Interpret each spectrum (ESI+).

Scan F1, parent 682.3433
x=249.1638 y=24 [C19H21+], x=267.1743 y=44 [C19H23O+], x=277.1577 y=61 [C20H21O+], x=285.1836 y=33 [C19H25O2+], x=295.1690 y=100 [C20H23O2+], x=296.1709 y=13, x=309.1840 y=9 [C21H25O2+], x=313.1800 y=33 [C20H25O3+], x=327.1940 y=13 [C21H27O3+], x=337.1794 y=39 [C22H25O3+], x=355.1888 y=44 [C22H27O4+], x=365.2125 y=8 [C24H29O3+], x=373.2038 y=9, x=397.1988 y=26 [C24H29O5+], x=415.2107 y=21 [C24H31O6+], x=425.2345 y=11 [C26H33O5+], x=443.2393 y=18 [C26H35O6+], x=457.2233 y=10 [C26H33O7+], x=485.2492 y=22, x=503.2635 y=14 [C28H39O8+], x=545.2738 y=19 [C30H41O9+], x=605.2968 y=15 [C32H45O11+ loss of C2H7NO2]
What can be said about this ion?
The ion is C34H52NO13+. tR 7.1 min.

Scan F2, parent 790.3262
x=105.0331 y=51 [C7H5O+], x=124.0377 y=26, x=281.1507 y=34, x=291.1342 y=20, x=299.1674 y=19 [C22H21N+•], x=309.1482 y=100 [C20H21O3+], x=310.1536 y=10, x=311.1612 y=10, x=327.1579 y=57 [C20H23O4+], x=341.1706 y=15, x=351.1571 y=15 [C22H23O4+], x=369.1691 y=37 [C22H25O5+], x=387.1800 y=37 [C22H27O6+], x=401.1931 y=10, x=411.1781 y=10 [C24H27O6+], x=429.1927 y=36 [C24H29O7+], x=489.2123 y=18 [C26H33O9+], x=491.2055 y=10 [C29H31O7+], x=551.2231 y=20 [C31H35O9+], x=611.2421 y=10, x=653.2589 y=12 [C35H41O12+], x=713.2783 y=15 [C37H45O14+ loss of C2H7NO2]
Identity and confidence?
Likely formula C39H48O16 ([M+NH4]+, ion C39H52NO16+). tR 7.2 min.

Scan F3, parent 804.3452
x=105.0332 y=62 [C7H5O+], x=263.1435 y=32 [C19H19O+], x=281.1526 y=74 [C19H21O2+], x=291.1349 y=23, x=299.1638 y=28 [C19H23O3+], x=309.1496 y=100 [C20H21O3+], x=310.1537 y=16, x=323.1628 y=25 [C21H23O3+], x=327.1596 y=85 [C20H23O4+], x=341.1720 y=39 [C21H25O4+], x=369.1704 y=66 [C22H25O5+], x=383.1832 y=15 [C23H27O5+], x=387.1831 y=23, x=401.1976 y=35 [C23H29O6+], x=411.1807 y=18 [C24H27O6+], x=429.1876 y=33, x=443.2050 y=18 [C25H31O7+], x=491.2084 y=19, x=565.2473 y=23, x=667.2708 y=16 [C36H43O12+], x=727.2989 y=31 [C38H47O14+ loss of C2H7NO2], x=804.3456 y=25 [precursor]
Annotation?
The ion is C40H54NO16+. tR 7.2 min.

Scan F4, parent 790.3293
x=105.0333 y=55 [C7H5O+], x=281.1517 y=51 [C19H21O2+], x=291.1366 y=22 [C20H19O2+], x=299.1632 y=24 [C19H23O3+], x=309.1481 y=100 [C20H21O3+], x=310.1528 y=15, x=323.1636 y=14 [C21H23O3+], x=327.1576 y=82 [C20H23O4+], x=341.1740 y=21 [C21H25O4+], x=351.1591 y=18 [C22H23O4+], x=369.1699 y=55 [C22H25O5+], x=387.1798 y=31 [C22H27O6+], x=411.1825 y=19, x=429.1901 y=43 [C24H29O7+], x=431.1806 y=17 [C34H23+], x=489.2124 y=23 [C26H33O9+], x=491.2078 y=17 [C29H31O7+], x=551.2266 y=47 [C31H35O9+], x=611.2452 y=32 [C33H39O11+], x=653.2617 y=22 [C35H41O12+], x=713.2784 y=31 [C37H45O14+ loss of C2H7NO2], x=790.3273 y=18 [precursor]
Annotation?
Likely formula C39H48O16 ([M+NH4]+, ion C39H52NO16+). tR 7.2 min.

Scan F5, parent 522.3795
x=81.0692 y=39 [C6H9+], x=93.0707 y=64 [C7H9+], x=95.0859 y=58 [C7H11+], x=105.0688 y=58 [C8H9+], x=107.0849 y=100 [C8H11+], x=109.1017 y=91 [C8H13+], x=119.0855 y=67 [C9H11+], x=121.1012 y=51 [C9H13+], x=125.0965 y=85 [C8H13O+], x=131.0859 y=52 [C10H11+], x=133.1014 y=91 [C10H13+], x=135.1165 y=79 [C10H15+], x=145.1009 y=72 [C11H13+], x=147.1159 y=69 [C11H15+], x=157.1017 y=45 [C12H13+], x=159.1164 y=66 [C12H15+], x=161.1311 y=61, x=171.1155 y=60 [C13H15+], x=173.1315 y=71 [C13H17+], x=185.1322 y=40 [C14H17+], x=187.1474 y=44 [C14H19+], x=199.1444 y=44
What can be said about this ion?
The ion is C30H52NO6+. tR 7.2 min.

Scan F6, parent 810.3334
x=105.0340 y=100 [C7H5O+], x=263.1463 y=27, x=281.1530 y=50 [C19H21O2+], x=291.1356 y=31, x=299.1620 y=36 [C19H23O3+], x=309.1480 y=98 [C20H21O3+], x=327.1596 y=83 [C20H23O4+], x=341.1734 y=24 [C21H25O4+], x=369.1686 y=76 [C22H25O5+], x=387.1772 y=45, x=429.1895 y=68 [C24H29O7+], x=431.1836 y=27 [C27H27O5+], x=447.1967 y=18 [C31H27O3+], x=489.2111 y=17 [C26H33O9+], x=491.2091 y=48, x=509.2124 y=19 [C21H35NO13+•], x=551.2302 y=42, x=611.2515 y=31, x=671.2704 y=53 [C35H43O13+], x=733.2827 y=28 [C40H45O13+ loss of C2H7NO2], x=775.3030 y=30, x=810.3339 y=20 [precursor]
What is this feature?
The ion is C42H52NO15+. tR 7.2 min.

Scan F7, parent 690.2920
x=105.0336 y=45 [C7H5O+], x=135.0805 y=5 [C9H11O+], x=163.0750 y=10 [C10H11O2+], x=189.0913 y=4 [C12H13O2+], x=191.0692 y=9 [C11H11O3+], x=223.1099 y=4, x=249.1269 y=5 [C18H17O+], x=263.1414 y=16 [C19H19O+], x=267.1382 y=9 [C18H19O2+], x=281.1528 y=28 [C19H21O2+], x=291.1377 y=33 [C20H19O2+], x=292.1397 y=5, x=299.1647 y=4 [C19H23O3+], x=309.1483 y=62 [C20H21O3+], x=310.1520 y=9, x=327.1590 y=100 [C20H23O4+], x=328.1625 y=11, x=351.1581 y=6 [C22H23O4+], x=369.1671 y=10 [C22H25O5+], x=413.1752 y=17 [C27H25O4+], x=431.1833 y=13 [C27H27O5+], x=449.1953 y=8 [C27H29O6+]
Identity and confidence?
Likely formula C38H40O11 ([M+NH4]+, ion C38H44NO11+). tR 7.2 min.

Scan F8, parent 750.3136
x=105.0332 y=100 [C7H5O+], x=175.0748 y=10 [C11H11O2+], x=203.0707 y=13 [C12H11O3+], x=245.0789 y=9 [C14H13O4+], x=253.1574 y=11 [C18H21O+], x=263.1425 y=9 [C19H19O+], x=281.1536 y=48 [C19H21O2+], x=299.1639 y=37 [C19H23O3+], x=309.1481 y=38 [C20H21O3+], x=327.1593 y=28 [C20H23O4+], x=341.1728 y=19 [C21H25O4+], x=369.1692 y=15 [C22H25O5+], x=403.1890 y=16 [C26H27O4+], x=431.1872 y=15 [C27H27O5+], x=463.2114 y=14 [C28H31O6+], x=491.2047 y=18 [C29H31O7+], x=523.2319 y=9 [C30H35O8+], x=551.2276 y=42 [C31H35O9+], x=611.2493 y=26 [C33H39O11+], x=673.2646 y=49 [C38H41O11+ loss of C2H7NO2], x=674.2655 y=12, x=750.3124 y=23 [precursor]
What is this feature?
Likely formula C40H44O13 ([M+NH4]+, ion C40H48NO13+). tR 7.3 min.

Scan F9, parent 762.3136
x=105.0335 y=35 [C7H5O+], x=106.0286 y=22 [C6H4NO+], x=124.0391 y=51 [C6H6NO2+], x=249.1621 y=22 [C19H21+], x=267.1742 y=29 [C19H23O+], x=277.1588 y=49 [C20H21O+], x=285.1833 y=14 [C19H25O2+], x=295.1694 y=47 [C20H23O2+], x=313.1794 y=10 [C20H25O3+], x=337.1790 y=12 [C22H25O3+], x=355.1900 y=8 [C22H27O4+], x=400.1917 y=17 [C26H26NO3+], x=418.2014 y=16 [C26H28NO4+], x=450.2274 y=8 [C27H32NO5+], x=460.2118 y=18 [C28H30NO5+], x=468.2389 y=20 [C27H34NO6+], x=478.2223 y=14 [C28H32NO6+], x=538.2415 y=8 [C30H36NO8+], x=582.2478 y=20 [C35H36NO7+], x=642.2678 y=8 [C37H40NO9+], x=702.2910 y=21 [C39H44NO11+ loss of C2H4O2], x=762.3120 y=100 [precursor]
What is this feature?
Likely formula C41H47NO13 ([M+H]+, ion C41H48NO13+). tR 7.3 min.

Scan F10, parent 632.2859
x=105.0337 y=45 [C7H5O+], x=139.0738 y=7, x=159.0800 y=11 [C11H11O+], x=197.1324 y=9 [C15H17+], x=223.1112 y=7 [C16H15O+], x=225.1262 y=7 [C16H17O+], x=237.1271 y=10 [C17H17O+], x=239.1055 y=8 [C16H15O2+], x=241.1211 y=9 [C16H17O2+], x=247.1493 y=7 [C19H19+], x=265.1572 y=29 [C19H21O+], x=269.1153 y=8 [C17H17O3+], x=269.1531 y=7 [C18H21O2+], x=275.1420 y=9 [C20H19O+], x=283.1679 y=25 [C19H23O2+], x=293.1531 y=68 [C20H21O2+], x=294.1572 y=8, x=311.1638 y=100 [C20H23O3+], x=312.1664 y=11, x=329.1699 y=7, x=415.1879 y=7 [C27H27O4+], x=433.2007 y=11 [C27H29O5+]
Identity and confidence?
Likely formula C36H38O9 ([M+NH4]+, ion C36H42NO9+). Likely class: Prenol lipids. tR 7.4 min.

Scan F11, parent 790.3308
x=105.0332 y=55 [C7H5O+], x=263.1414 y=18, x=281.1526 y=50 [C19H21O2+], x=291.1378 y=22, x=299.1643 y=22 [C19H23O3+], x=309.1476 y=100 [C20H21O3+], x=323.1635 y=15 [C21H23O3+], x=327.1583 y=95 [C20H23O4+], x=341.1733 y=21 [C21H25O4+], x=351.1574 y=18 [C22H23O4+], x=369.1688 y=64 [C22H25O5+], x=387.1807 y=27 [C22H27O6+], x=429.1915 y=40 [C24H29O7+], x=431.1831 y=15 [C27H27O5+], x=489.2108 y=18 [C26H33O9+], x=491.2054 y=31 [C29H31O7+], x=551.2284 y=58 [C31H35O9+], x=593.2393 y=16, x=611.2493 y=35 [C33H39O11+], x=653.2593 y=24 [C35H41O12+], x=713.2808 y=44 [C37H45O14+ loss of C2H7NO2], x=790.3260 y=17 [precursor]
Best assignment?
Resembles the [M+NH4]+ spectrum of Kansuinine A (C=C1C(OC(C)=O)C(OC(=O)c2ccccc2)C(OC(C)=O)C(C)(C)C2OC(O)(C(C)C2=O)C2(OC(C)=O)CC(C)C(OC(C)=O)C2C1OC(C)=O, m/z 748.3175); the precursor differs by +C2H2O. Formula C39H48O16, [M+NH4]+. The scaffold is a hypothesis. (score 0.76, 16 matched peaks). tR 7.4 min.

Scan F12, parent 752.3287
x=105.0330 y=86 [C7H5O+], x=124.0389 y=21, x=265.1577 y=29 [C19H21O+], x=283.1682 y=55 [C19H23O2+], x=293.1529 y=46 [C20H21O2+], x=301.1793 y=18 [C19H25O3+], x=311.1639 y=100 [C20H23O3+], x=312.1660 y=12, x=329.1743 y=33 [C20H25O4+], x=343.1910 y=10 [C21H27O4+], x=371.1848 y=31 [C22H27O5+], x=405.2050 y=26 [C26H29O4+], x=415.1897 y=12 [C27H27O4+], x=431.2008 y=15, x=433.1998 y=32 [C27H29O5+], x=451.2099 y=10 [C27H31O6+], x=493.2218 y=17 [C29H33O7+], x=553.2457 y=27, x=613.2620 y=11 [C33H41O11+], x=675.2806 y=45 [C38H43O11+ loss of C2H7NO2], x=676.2780 y=10 [C37H42NO11+ loss of C3H8O2], x=717.2914 y=14 [C40H45O12+ loss of H2O + NH3]
Best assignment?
The ion is C40H50NO13+. tR 7.4 min.

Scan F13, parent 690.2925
x=105.0331 y=42 [C7H5O+], x=135.0790 y=5, x=163.0749 y=11 [C10H11O2+], x=191.0701 y=10 [C11H11O3+], x=235.1470 y=5 [C18H19+], x=249.1268 y=5 [C18H17O+], x=263.1425 y=19 [C19H19O+], x=267.1364 y=8 [C18H19O2+], x=281.1527 y=25 [C19H21O2+], x=291.1369 y=32 [C20H19O2+], x=299.1637 y=6 [C19H23O3+], x=309.1485 y=65 [C20H21O3+], x=310.1507 y=7, x=327.1590 y=100 [C20H23O4+], x=328.1628 y=14, x=333.1108 y=6 [C21H17O4+], x=351.1586 y=6 [C22H23O4+], x=369.1685 y=13 [C22H25O5+], x=387.1781 y=5 [C22H27O6+], x=413.1726 y=18 [C27H25O4+], x=431.1842 y=14 [C27H27O5+], x=449.1945 y=10 [C27H29O6+]
What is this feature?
Likely formula C38H40O11 ([M+NH4]+, ion C38H44NO11+). tR 7.5 min.

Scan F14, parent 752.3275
x=105.0335 y=100 [C7H5O+], x=124.0387 y=85, x=265.1574 y=24 [C19H21O+], x=283.1698 y=61 [C19H23O2+], x=291.1391 y=16 [C20H19O2+], x=293.1529 y=49 [C20H21O2+], x=309.1447 y=19, x=311.1629 y=92 [C20H23O3+], x=329.1716 y=19, x=353.1752 y=17 [C22H25O4+], x=371.1836 y=33 [C22H27O5+], x=405.2029 y=19 [C26H29O4+], x=413.1755 y=15 [C27H25O4+], x=415.1878 y=13 [C27H27O4+], x=431.2017 y=16, x=433.1974 y=28 [C19H31NO10+•], x=493.2204 y=18 [C29H33O7+], x=553.2409 y=20 [C31H37O9+], x=613.2645 y=15 [C33H41O11+], x=675.2831 y=78 [C38H43O11+ loss of C2H7NO2], x=676.2768 y=15 [C37H42NO11+ loss of C3H8O2], x=736.2748 y=28
Best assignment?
The ion is C40H50NO13+. tR 7.5 min.

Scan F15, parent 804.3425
x=197.1161 y=17 [C11H17O3+], x=281.1523 y=46 [C19H21O2+], x=291.1388 y=16 [C20H19O2+], x=299.1635 y=14 [C19H23O3+], x=309.1469 y=100 [C20H21O3+], x=327.1579 y=82 [C20H23O4+], x=328.1610 y=12, x=341.1748 y=15 [C21H25O4+], x=345.1707 y=12 [C20H25O5+], x=351.1581 y=20 [C22H23O4+], x=369.1693 y=49 [C22H25O5+], x=387.1806 y=38 [C22H27O6+], x=401.1969 y=16 [C23H29O6+], x=411.1798 y=12 [C24H27O6+], x=429.1880 y=31, x=489.2101 y=14 [C26H33O9+], x=505.2210 y=30 [C30H33O7+], x=565.2417 y=39 [C32H37O9+], x=625.2668 y=17, x=667.2744 y=18 [C36H43O12+], x=727.2983 y=36 [C38H47O14+ loss of C2H7NO2], x=804.3418 y=23 [precursor]
What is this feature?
Likely formula C40H50O16 ([M+NH4]+, ion C40H54NO16+). tR 7.5 min.

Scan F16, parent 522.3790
x=93.0708 y=66 [C7H9+], x=95.0848 y=58 [C7H11+], x=105.0702 y=62 [C8H9+], x=107.0853 y=88 [C8H11+], x=109.1016 y=100 [C8H13+], x=119.0859 y=80 [C9H11+], x=121.1025 y=53, x=125.0950 y=92 [C8H13O+], x=133.0992 y=64, x=135.1164 y=68 [C10H15+], x=145.1004 y=60 [C11H13+], x=147.1182 y=74, x=149.1352 y=41, x=157.1004 y=51 [C12H13+], x=159.1163 y=87 [C12H15+], x=161.1317 y=43 [C12H17+], x=171.1154 y=46 [C13H15+], x=173.1316 y=53 [C13H17+], x=175.1474 y=44 [C13H19+], x=185.1339 y=48 [C14H17+], x=199.1485 y=40 [C15H19+], x=201.1635 y=44 [C15H21+]
Annotation?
The ion is C30H52NO6+. tR 7.5 min.

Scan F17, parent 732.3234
x=105.0334 y=74 [C7H5O+], x=197.1187 y=15 [C11H17O3+], x=203.0713 y=15 [C12H11O3+], x=249.1627 y=14 [C19H21+], x=265.1579 y=59 [C19H21O+], x=283.1679 y=63 [C19H23O2+], x=293.1518 y=100 [C20H21O2+], x=301.1796 y=22 [C19H25O3+], x=311.1631 y=88 [C20H23O3+], x=325.1808 y=25 [C21H25O3+], x=329.1751 y=20 [C20H25O4+], x=343.1887 y=34 [C21H27O4+], x=353.1731 y=37 [C22H25O4+], x=371.1855 y=50 [C22H27O5+], x=413.1953 y=41 [C24H29O6+], x=431.2053 y=27 [C24H31O7+], x=465.2232 y=22 [C20H35NO11+•], x=473.2117 y=13, x=475.2097 y=13 [C29H31O6+], x=535.2296 y=18 [C31H35O8+], x=595.2507 y=17 [C33H39O10+], x=655.2775 y=50 [C35H43O12+ loss of C2H7NO2]
Best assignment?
The ion is C37H50NO14+. tR 7.5 min.

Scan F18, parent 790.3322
x=105.0329 y=61 [C7H5O+], x=263.1431 y=17 [C19H19O+], x=281.1522 y=43 [C19H21O2+], x=291.1354 y=19, x=299.1613 y=26, x=309.1481 y=100 [C20H21O3+], x=311.1634 y=20 [C20H23O3+], x=312.1682 y=18, x=323.1637 y=15 [C21H23O3+], x=327.1576 y=81 [C20H23O4+], x=341.1737 y=21 [C21H25O4+], x=351.1569 y=20 [C22H23O4+], x=369.1692 y=55 [C22H25O5+], x=387.1792 y=26 [C22H27O6+], x=401.1944 y=15 [C23H29O6+], x=411.1784 y=14 [C24H27O6+], x=429.1866 y=22 [C31H25O2+], x=491.2090 y=29, x=551.2275 y=45 [C31H35O9+], x=611.2490 y=31 [C33H39O11+], x=653.2600 y=14 [C35H41O12+], x=713.2845 y=30 [C37H45O14+ loss of C2H7NO2]
Identity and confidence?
Likely formula C39H48O16 ([M+NH4]+, ion C39H52NO16+). tR 7.6 min.

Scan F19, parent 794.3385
x=105.0331 y=100 [C7H5O+], x=265.1589 y=26 [C19H21O+], x=275.1426 y=11 [C20H19O+], x=283.1707 y=22 [C19H23O2+], x=293.1517 y=57 [C20H21O2+], x=294.1554 y=11, x=311.1630 y=61 [C20H23O3+], x=329.1728 y=11 [C20H25O4+], x=353.1744 y=29 [C22H25O4+], x=371.1839 y=28 [C22H27O5+], x=413.1931 y=13, x=415.1879 y=31 [C27H27O4+], x=431.2042 y=11 [C24H31O7+], x=433.2030 y=20 [C27H29O5+], x=475.2082 y=29 [C29H31O6+], x=493.2183 y=11 [C29H33O7+], x=535.2352 y=28, x=595.2552 y=20 [C33H39O10+], x=597.2477 y=14 [C36H37O8+], x=657.2686 y=15 [C38H41O10+], x=717.2888 y=12 [C40H45O12+ loss of C2H7NO2], x=759.3035 y=12 [C42H47O13+ loss of H2O + NH3]
Identity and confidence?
The ion is C42H52NO14+. tR 7.6 min.

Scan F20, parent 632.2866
x=105.0332 y=74 [C7H5O+], x=123.0797 y=14 [C8H11O+], x=137.0952 y=11 [C9H13O+], x=163.0750 y=18 [C10H11O2+], x=165.0905 y=25 [C10H13O2+], x=191.0701 y=14 [C11H11O3+], x=207.1028 y=11 [C12H15O3+], x=247.1484 y=11 [C19H19+], x=251.1428 y=11 [C18H19O+], x=265.1584 y=53 [C19H21O+], x=269.1531 y=12 [C18H21O2+], x=275.1414 y=12 [C20H19O+], x=283.1687 y=35 [C19H23O2+], x=287.1619 y=11 [C18H23O3+], x=293.1530 y=77 [C20H21O2+], x=311.1639 y=100 [C20H23O3+], x=312.1661 y=13, x=329.1741 y=68 [C20H25O4+], x=353.1748 y=13 [C22H25O4+], x=387.1946 y=10 [C26H27O3+], x=415.1897 y=20 [C27H27O4+], x=475.2117 y=25 [C29H31O6+]
Annotation?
Likely formula C36H38O9 ([M+NH4]+, ion C36H42NO9+). Likely class: Prenol lipids. tR 7.6 min.

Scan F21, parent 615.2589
x=105.0334 y=100 [C7H5O+], x=223.1094 y=10, x=225.1232 y=11, x=227.1432 y=10 [C16H19O+], x=227.2007 y=12 [C14H27O2+], x=237.1297 y=14, x=247.1493 y=10 [C19H19+], x=251.1389 y=9, x=253.1264 y=11 [C10H21O7+], x=265.1576 y=54 [C19H21O+], x=269.1477 y=8, x=269.1705 y=9, x=275.1454 y=21, x=283.1699 y=18 [C19H23O2+], x=293.1537 y=61 [C20H21O2+], x=297.1097 y=8, x=311.1646 y=42 [C20H23O3+], x=312.1621 y=9, x=353.1723 y=8 [C22H25O4+], x=387.1938 y=8 [C26H27O3+], x=397.1750 y=8, x=415.1841 y=31
Which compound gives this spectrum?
The ion is C36H39O9+. Likely class: Prenol lipids. tR 7.6 min.

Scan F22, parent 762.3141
x=105.0332 y=66 [C7H5O+], x=106.0297 y=18 [C6H4NO+], x=124.0393 y=66 [C6H6NO2+], x=249.1624 y=20 [C19H21+], x=267.1742 y=37 [C19H23O+], x=277.1579 y=49 [C20H21O+], x=285.1841 y=13 [C19H25O2+], x=295.1678 y=51 [C20H23O2+], x=313.1798 y=9 [C20H25O3+], x=337.1806 y=12 [C22H25O3+], x=400.1905 y=13 [C26H26NO3+], x=418.2023 y=16 [C26H28NO4+], x=460.2084 y=8, x=522.2281 y=11 [C33H32NO5+], x=530.2535 y=20 [C32H36NO6+], x=540.2390 y=16 [C33H34NO6+], x=582.2477 y=19 [C35H36NO7+], x=600.2582 y=12 [C35H38NO8+], x=642.2684 y=13 [C37H40NO9+], x=660.2777 y=8 [C37H42NO10+], x=702.2927 y=23 [C39H44NO11+ loss of C2H4O2], x=762.3148 y=100 [precursor]
Identity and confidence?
Likely formula C41H47NO13 ([M+H]+, ion C41H48NO13+). tR 7.7 min.

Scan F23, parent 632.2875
x=105.0333 y=71 [C7H5O+], x=123.0797 y=13 [C8H11O+], x=159.0799 y=10 [C11H11O+], x=163.0757 y=17 [C10H11O2+], x=165.0904 y=24 [C10H13O2+], x=189.0903 y=11 [C12H13O2+], x=191.0698 y=13 [C11H11O3+], x=207.1036 y=11 [C15H13N+•], x=251.1430 y=11 [C18H19O+], x=265.1585 y=54 [C19H21O+], x=269.1533 y=10 [C18H21O2+], x=275.1425 y=11 [C20H19O+], x=283.1684 y=34 [C19H23O2+], x=287.1652 y=10 [C18H23O3+], x=293.1537 y=72 [C20H21O2+], x=311.1644 y=100 [C20H23O3+], x=312.1659 y=12, x=329.1741 y=68 [C20H25O4+], x=353.1725 y=12 [C22H25O4+], x=415.1891 y=22 [C27H27O4+], x=433.1986 y=12 [C27H29O5+], x=475.2114 y=25 [C29H31O6+]
What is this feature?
Likely formula C36H38O9 ([M+NH4]+, ion C36H42NO9+). Likely class: Prenol lipids. tR 7.7 min.

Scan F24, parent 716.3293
x=105.0331 y=48 [C7H5O+], x=249.1641 y=22 [C19H21+], x=259.1512 y=9, x=267.1722 y=39 [C19H23O+], x=277.1590 y=61 [C20H21O+], x=285.1848 y=32 [C19H25O2+], x=295.1679 y=100 [C20H23O2+], x=296.1752 y=12 [C20H24O2+•], x=309.1828 y=10 [C21H25O2+], x=313.1775 y=24 [C20H25O3+], x=327.1945 y=15 [C21H27O3+], x=337.1786 y=35 [C22H25O3+], x=355.1881 y=40 [C22H27O4+], x=397.2001 y=24 [C24H29O5+], x=415.2107 y=12 [C24H31O6+], x=417.2016 y=10, x=457.2173 y=9, x=477.2289 y=16 [C29H33O6+], x=519.2333 y=13 [C23H37NO12+•], x=537.2443 y=12 [C31H37O8+], x=579.2565 y=16 [C33H39O9+], x=639.2787 y=15 [C35H43O11+ loss of C2H7NO2]
Annotation?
Likely formula C37H46O13 ([M+NH4]+, ion C37H50NO13+). tR 7.7 min.

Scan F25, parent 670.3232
x=106.0298 y=8 [C6H4NO+], x=124.0390 y=68 [C6H6NO2+], x=173.1326 y=9 [C13H17+], x=209.1325 y=10 [C16H17+], x=223.1482 y=7 [C17H19+], x=237.1278 y=7 [C17H17O+], x=251.1789 y=30 [C19H23+], x=261.1643 y=10 [C20H21+], x=269.1891 y=19 [C19H25O+], x=279.1743 y=100 [C20H23O+], x=280.1781 y=13, x=297.1843 y=44 [C20H25O2+], x=311.1970 y=6, x=339.1936 y=19 [C22H27O3+], x=399.2160 y=26 [C24H31O5+], x=402.2052 y=13 [C26H28NO3+], x=410.2294 y=6, x=420.2142 y=18, x=480.2408 y=12, x=522.2488 y=26 [C30H36NO7+], x=540.2588 y=10 [C30H38NO8+], x=670.3214 y=66 [precursor]
Best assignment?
Likely formula C36H47NO11 ([M+H]+, ion C36H48NO11+). tR 7.8 min.

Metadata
Organism or sample type: Euphorbia cyparissias
Mass spectrometer: Maxis II q-TOF
Study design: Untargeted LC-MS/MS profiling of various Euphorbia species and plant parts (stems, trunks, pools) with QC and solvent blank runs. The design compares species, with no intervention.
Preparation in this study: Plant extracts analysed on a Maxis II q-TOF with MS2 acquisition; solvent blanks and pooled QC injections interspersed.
Title: Various plant parts
Tags: Euphorbia, LC-MS
